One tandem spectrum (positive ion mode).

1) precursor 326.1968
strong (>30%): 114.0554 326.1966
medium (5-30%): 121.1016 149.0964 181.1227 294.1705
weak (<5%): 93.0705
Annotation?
Tentative composition C17H28NO5+. Confidence 0.89. Eluted at 216 s.
Peak formulas, by exact mass: 326.1966: C17H28NO5+ precursor | 294.1705: C16H24NO4+ | 181.1227: C11H17O2+ | 149.0964: C10H13O+ | 121.1016: C9H13+ | 114.0554: C5H8NO2+

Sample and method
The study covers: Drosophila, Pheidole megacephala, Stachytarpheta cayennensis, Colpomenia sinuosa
Instrument: Q Exactive
Method: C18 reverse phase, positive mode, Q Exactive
Extract: methanol-water (4:1)
Latitude and longitude as deposited: 21.64 N, 158.06 W
Material: insect
Project: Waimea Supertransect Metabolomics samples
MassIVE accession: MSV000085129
